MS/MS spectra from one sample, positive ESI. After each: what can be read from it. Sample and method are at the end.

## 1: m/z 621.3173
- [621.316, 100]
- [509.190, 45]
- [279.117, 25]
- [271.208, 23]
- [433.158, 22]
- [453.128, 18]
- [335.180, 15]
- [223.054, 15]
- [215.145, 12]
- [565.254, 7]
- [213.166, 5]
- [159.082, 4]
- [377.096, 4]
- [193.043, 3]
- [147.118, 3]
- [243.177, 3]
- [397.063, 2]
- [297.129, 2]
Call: C33H51O7P2+; most likely C33H50O7P2 as [M+H]+. No structure assigned. Confidence 0.96. Retention 3320 s.
Peaks: 621.316 C33H51O7P2+ (precursor); 565.254 C29H43O7P2+; 509.190 C25H35O7P2+; 453.128 C21H27O7P2+; 433.158 C19H31O7P2+; 397.063 C17H19O7P2+; 377.096 C15H23O7P2+; 271.208 C19H27O+; 243.177 C17H23O+; 215.145 C15H19O+; 213.166 C16H21+; 159.082 C11H11O+; 147.118 C11H15+
Structure candidates for C33H50O7P2 [M+H]+, most likely first: CC(C)(C)c1ccc(OP2OCC3(CO2)COP(=O)(Oc2ccc(C(C)(C)C)cc2C(C)(C)C)OC3)c(C(C)(C)C)c1 (30%); CC(C)(C)c1ccc(OP2(=O)OCC3(CO2)COP(=O)(c2ccc(C(C)(C)C)cc2C(C)(C)C)OC3)c(C(C)(C)C)c1 (in silico) (4%); none of these (66%)

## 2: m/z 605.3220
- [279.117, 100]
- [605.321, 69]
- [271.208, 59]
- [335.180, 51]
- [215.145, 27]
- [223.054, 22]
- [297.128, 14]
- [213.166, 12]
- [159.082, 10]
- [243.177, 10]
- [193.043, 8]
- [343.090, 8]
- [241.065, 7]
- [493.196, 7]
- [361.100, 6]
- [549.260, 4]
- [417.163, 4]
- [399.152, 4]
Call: [M+H]+ of C33H50O6P2: Bis (2,4-di-tert-butylphenyl) pentaerythritol diphosphite, CC(C)(C)c1ccc(OP2OCC3(CO2)COP(Oc2ccc(C(C)(C)C)cc2C(C)(C)C)OC3)c(C(C)(C)C)c1, or an isomer much like it. Confidence 0.91. Retention 3336 s.
Peaks: 605.321 C33H51O6P2+ (precursor); 549.260 C29H43O6P2+; 493.196 C25H35O6P2+; 361.100 C15H23O6P2+; 343.090 C15H21O5P2+; 271.208 C19H27O+; 243.177 C17H23O+; 215.145 C15H19O+; 213.166 C16H21+; 159.082 C11H11O+
Structure candidates for C33H50O6P2 [M+H]+, most likely first: Bis (2,4-di-tert-butylphenyl) pentaerythritol diphosphite, CC(C)(C)c1ccc(OP2OCC3(CO2)COP(Oc2ccc(C(C)(C)C)cc2C(C)(C)C)OC3)c(C(C)(C)C)c1 (41%); none of these (59%)

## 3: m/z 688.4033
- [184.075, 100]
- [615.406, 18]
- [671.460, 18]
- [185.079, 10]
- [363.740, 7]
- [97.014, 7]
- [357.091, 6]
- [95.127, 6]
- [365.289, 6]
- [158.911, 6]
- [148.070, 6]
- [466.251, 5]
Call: Level 3: PC 30:9 | C38H58NO8P | [M+H]+. Retention 3381 s.
Peaks: 184.075 C5H15NO4P+; 97.014 CH5O5+

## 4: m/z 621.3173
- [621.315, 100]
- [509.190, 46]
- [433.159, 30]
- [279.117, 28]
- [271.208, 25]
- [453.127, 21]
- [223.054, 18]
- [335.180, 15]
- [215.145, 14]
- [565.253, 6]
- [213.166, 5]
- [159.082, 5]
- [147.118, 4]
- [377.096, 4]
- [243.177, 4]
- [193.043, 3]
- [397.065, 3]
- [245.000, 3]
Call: C33H51O7P2+; most likely C33H50O7P2 as [M+H]+. No structure assigned. Likely class: Benzene and substituted derivatives. Confidence 0.96. Retention 3384 s.
Peaks: 621.315 C33H51O7P2+ (precursor); 565.253 C29H43O7P2+; 509.190 C25H35O7P2+; 453.127 C21H27O7P2+; 433.159 C19H31O7P2+; 397.065 C17H19O7P2+; 377.096 C15H23O7P2+; 271.208 C19H27O+; 243.177 C17H23O+; 215.145 C15H19O+; 213.166 C16H21+; 159.082 C11H11O+; 147.118 C11H15+
Structure candidates for C33H50O7P2 [M+H]+, most likely first: CC(C)(C)c1ccc(OP2OCC3(CO2)COP(=O)(Oc2ccc(C(C)(C)C)cc2C(C)(C)C)OC3)c(C(C)(C)C)c1 (30%); CC(C)(C)c1ccc(OP2(=O)OCC3(CO2)COP(=O)(c2ccc(C(C)(C)C)cc2C(C)(C)C)OC3)c(C(C)(C)C)c1 (in silico) (4%); none of these (66%)

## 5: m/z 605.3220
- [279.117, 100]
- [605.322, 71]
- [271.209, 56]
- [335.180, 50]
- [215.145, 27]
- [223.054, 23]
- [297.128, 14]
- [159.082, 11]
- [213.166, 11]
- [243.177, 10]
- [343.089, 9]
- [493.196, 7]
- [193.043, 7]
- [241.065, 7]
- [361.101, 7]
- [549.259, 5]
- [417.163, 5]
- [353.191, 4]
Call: [M+H]+ of C33H50O6P2: Bis (2,4-di-tert-butylphenyl) pentaerythritol diphosphite, CC(C)(C)c1ccc(OP2OCC3(CO2)COP(Oc2ccc(C(C)(C)C)cc2C(C)(C)C)OC3)c(C(C)(C)C)c1, or an isomer much like it. Confidence 0.91. Retention 3401 s.
Peaks: 605.322 C33H51O6P2+ (precursor); 549.259 C29H43O6P2+; 493.196 C25H35O6P2+; 417.163 C19H31O6P2+; 361.101 C15H23O6P2+; 343.089 C15H21O5P2+; 271.209 C19H27O+; 243.177 C17H23O+; 215.145 C15H19O+; 213.166 C16H21+; 159.082 C11H11O+
Structure candidates for C33H50O6P2 [M+H]+, most likely first: Bis (2,4-di-tert-butylphenyl) pentaerythritol diphosphite, CC(C)(C)c1ccc(OP2OCC3(CO2)COP(Oc2ccc(C(C)(C)C)cc2C(C)(C)C)OC3)c(C(C)(C)C)c1 (41%); none of these (59%)

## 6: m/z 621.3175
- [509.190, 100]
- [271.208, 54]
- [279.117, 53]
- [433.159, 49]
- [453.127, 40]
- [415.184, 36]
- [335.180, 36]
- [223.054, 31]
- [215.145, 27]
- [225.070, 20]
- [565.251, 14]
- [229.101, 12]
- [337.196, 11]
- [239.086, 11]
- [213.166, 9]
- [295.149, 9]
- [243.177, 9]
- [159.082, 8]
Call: C33H51O7P2+; most likely C33H50O7P2 as [M+H]+. No structure assigned. Likely class: Benzene and substituted derivatives. Confidence 0.95. Retention 3453 s.
Peaks: 565.251 C29H43O7P2+; 509.190 C25H35O7P2+; 453.127 C21H27O7P2+; 433.159 C19H31O7P2+; 271.208 C19H27O+; 243.177 C17H23O+; 215.145 C15H19O+; 213.166 C16H21+; 159.082 C11H11O+
Structure candidates for C33H50O7P2 [M+H]+, most likely first: CC(C)(C)c1ccc(OP2OCC3(CO2)COP(=O)(Oc2ccc(C(C)(C)C)cc2C(C)(C)C)OC3)c(C(C)(C)C)c1 (30%); CC(C)(C)c1ccc(OP2(=O)OCC3(CO2)COP(=O)(c2ccc(C(C)(C)C)cc2C(C)(C)C)OC3)c(C(C)(C)C)c1 (in silico) (4%); none of these (66%)

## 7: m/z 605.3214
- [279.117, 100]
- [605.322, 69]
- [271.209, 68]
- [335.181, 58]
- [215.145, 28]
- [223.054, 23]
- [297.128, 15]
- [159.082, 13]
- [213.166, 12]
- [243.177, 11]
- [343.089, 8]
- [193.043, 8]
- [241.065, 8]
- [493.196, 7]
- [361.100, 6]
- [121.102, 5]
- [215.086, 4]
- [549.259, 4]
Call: Neutral formula C33H50O6P2 ([M+H]+); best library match Bis (2,4-di-tert-butylphenyl) pentaerythritol diphosphite, SMILES CC(C)(C)c1ccc(OP2OCC3(CO2)COP(Oc2ccc(C(C)(C)C)cc2C(C)(C)C)OC3)c(C(C)(C)C)c1. Isomers are not excluded. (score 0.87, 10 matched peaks). Retention 3468 s.
Peaks: 605.322 C33H51O6P2+ (precursor); 271.209 C19H27O+; 243.177 C17H23O+; 215.145 C15H19O+; 213.166 C16H21+; 159.082 C11H11O+

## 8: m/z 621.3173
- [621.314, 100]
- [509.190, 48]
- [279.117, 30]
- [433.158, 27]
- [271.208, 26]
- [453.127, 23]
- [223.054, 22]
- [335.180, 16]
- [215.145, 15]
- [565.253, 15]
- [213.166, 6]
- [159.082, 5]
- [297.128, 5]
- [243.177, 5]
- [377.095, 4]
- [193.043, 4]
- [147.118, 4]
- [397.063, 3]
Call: C33H51O7P2+; most likely C33H50O7P2 as [M+H]+. No structure assigned. Confidence 0.96. Retention 3521 s.
Peaks: 621.314 C33H51O7P2+ (precursor); 565.253 C29H43O7P2+; 509.190 C25H35O7P2+; 453.127 C21H27O7P2+; 433.158 C19H31O7P2+; 397.063 C17H19O7P2+; 377.095 C15H23O7P2+; 271.208 C19H27O+; 243.177 C17H23O+; 215.145 C15H19O+; 213.166 C16H21+; 159.082 C11H11O+; 147.118 C11H15+
Structure candidates for C33H50O7P2 [M+H]+, most likely first: CC(C)(C)c1ccc(OP2OCC3(CO2)COP(=O)(Oc2ccc(C(C)(C)C)cc2C(C)(C)C)OC3)c(C(C)(C)C)c1 (30%); CC(C)(C)c1ccc(OP2(=O)OCC3(CO2)COP(=O)(c2ccc(C(C)(C)C)cc2C(C)(C)C)OC3)c(C(C)(C)C)c1 (in silico) (4%); none of these (66%)

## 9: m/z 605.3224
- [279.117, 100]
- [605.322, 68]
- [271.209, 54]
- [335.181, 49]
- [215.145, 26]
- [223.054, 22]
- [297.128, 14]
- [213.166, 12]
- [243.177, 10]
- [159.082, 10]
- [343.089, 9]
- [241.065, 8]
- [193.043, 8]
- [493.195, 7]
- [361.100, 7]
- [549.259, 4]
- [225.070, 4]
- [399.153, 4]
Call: [M+H]+ of C33H50O6P2: Bis (2,4-di-tert-butylphenyl) pentaerythritol diphosphite, CC(C)(C)c1ccc(OP2OCC3(CO2)COP(Oc2ccc(C(C)(C)C)cc2C(C)(C)C)OC3)c(C(C)(C)C)c1, or an isomer much like it. Confidence 0.91. Retention 3533 s.
Peaks: 605.322 C33H51O6P2+ (precursor); 549.259 C29H43O6P2+; 493.195 C25H35O6P2+; 361.100 C15H23O6P2+; 343.089 C15H21O5P2+; 271.209 C19H27O+; 243.177 C17H23O+; 215.145 C15H19O+; 213.166 C16H21+; 159.082 C11H11O+
Structure candidates for C33H50O6P2 [M+H]+, most likely first: Bis (2,4-di-tert-butylphenyl) pentaerythritol diphosphite, CC(C)(C)c1ccc(OP2OCC3(CO2)COP(Oc2ccc(C(C)(C)C)cc2C(C)(C)C)OC3)c(C(C)(C)C)c1 (41%); none of these (59%)

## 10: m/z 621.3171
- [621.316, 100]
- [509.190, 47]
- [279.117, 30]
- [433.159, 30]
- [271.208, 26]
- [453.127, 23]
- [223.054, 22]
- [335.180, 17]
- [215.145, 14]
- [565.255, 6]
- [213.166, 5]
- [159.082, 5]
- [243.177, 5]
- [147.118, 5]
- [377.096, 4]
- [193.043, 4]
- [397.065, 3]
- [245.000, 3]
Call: C33H51O7P2+; most likely C33H50O7P2 as [M+H]+. No structure assigned. Confidence 0.96. Retention 3582 s.
Peaks: 621.316 C33H51O7P2+ (precursor); 565.255 C29H43O7P2+; 509.190 C25H35O7P2+; 453.127 C21H27O7P2+; 433.159 C19H31O7P2+; 397.065 C17H19O7P2+; 377.096 C15H23O7P2+; 271.208 C19H27O+; 243.177 C17H23O+; 215.145 C15H19O+; 213.166 C16H21+; 159.082 C11H11O+; 147.118 C11H15+
Structure candidates for C33H50O7P2 [M+H]+, most likely first: CC(C)(C)c1ccc(OP2OCC3(CO2)COP(=O)(Oc2ccc(C(C)(C)C)cc2C(C)(C)C)OC3)c(C(C)(C)C)c1 (30%); CC(C)(C)c1ccc(OP2(=O)OCC3(CO2)COP(=O)(c2ccc(C(C)(C)C)cc2C(C)(C)C)OC3)c(C(C)(C)C)c1 (in silico) (4%); none of these (66%)

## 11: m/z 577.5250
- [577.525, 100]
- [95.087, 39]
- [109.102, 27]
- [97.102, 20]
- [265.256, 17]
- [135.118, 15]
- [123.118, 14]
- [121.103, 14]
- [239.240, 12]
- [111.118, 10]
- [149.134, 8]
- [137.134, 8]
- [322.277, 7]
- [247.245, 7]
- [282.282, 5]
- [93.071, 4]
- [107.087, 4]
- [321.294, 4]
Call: C37H69O4+; most likely C37H70O5 as [M+H-H2O]+. No structure assigned. Confidence 0.94. Retention 3590 s.
Peaks: 577.525 C37H69O4+ (precursor); 265.256 C18H33O+; 247.245 C18H31+; 239.240 C16H31O+; 149.134 C11H17+; 137.134 C10H17+; 135.118 C10H15+; 123.118 C9H15+; 121.103 C9H13+; 111.118 C8H15+; 109.102 C8H13+; 107.087 C8H11+; 97.102 C7H13+; 95.087 C7H11+; 93.071 C7H9+

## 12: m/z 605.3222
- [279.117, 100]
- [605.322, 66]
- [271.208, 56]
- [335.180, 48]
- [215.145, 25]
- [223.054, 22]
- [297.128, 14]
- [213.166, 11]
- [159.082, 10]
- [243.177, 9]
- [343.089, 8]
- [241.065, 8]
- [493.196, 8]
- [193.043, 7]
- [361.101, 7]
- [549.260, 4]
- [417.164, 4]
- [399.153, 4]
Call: [M+H]+ of C33H50O6P2: Bis (2,4-di-tert-butylphenyl) pentaerythritol diphosphite, CC(C)(C)c1ccc(OP2OCC3(CO2)COP(Oc2ccc(C(C)(C)C)cc2C(C)(C)C)OC3)c(C(C)(C)C)c1, or an isomer much like it. Confidence 0.91. Retention 3594 s.
Peaks: 605.322 C33H51O6P2+ (precursor); 549.260 C29H43O6P2+; 493.196 C25H35O6P2+; 417.164 C19H31O6P2+; 361.101 C15H23O6P2+; 343.089 C15H21O5P2+; 271.208 C19H27O+; 243.177 C17H23O+; 215.145 C15H19O+; 213.166 C16H21+; 159.082 C11H11O+
Structure candidates for C33H50O6P2 [M+H]+, most likely first: Bis (2,4-di-tert-butylphenyl) pentaerythritol diphosphite, CC(C)(C)c1ccc(OP2OCC3(CO2)COP(Oc2ccc(C(C)(C)C)cc2C(C)(C)C)OC3)c(C(C)(C)C)c1 (41%); none of these (59%)

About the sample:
Source: Mus musculus
Acquired on: LTQ Orbitrap Velos
Preparation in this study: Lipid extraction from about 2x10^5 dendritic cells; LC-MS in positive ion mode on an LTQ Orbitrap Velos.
Study design: Lipidomics of mouse dendritic cells infected with wild-type West Nile virus (NY strain), compared with mock-inoculated and untreated cells. Cells were sampled over a time course from 0 to 24 hours with two biological replicates per condition.
Sample: treatment: West Nile virus wild type (WNV-NY); material: dendritic cells; method: lipidomics, positive mode, LTQ Orbitrap Velos; time: 12 h
Project: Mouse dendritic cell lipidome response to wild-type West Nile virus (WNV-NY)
Tags: omics, proteomics, West Nile virus
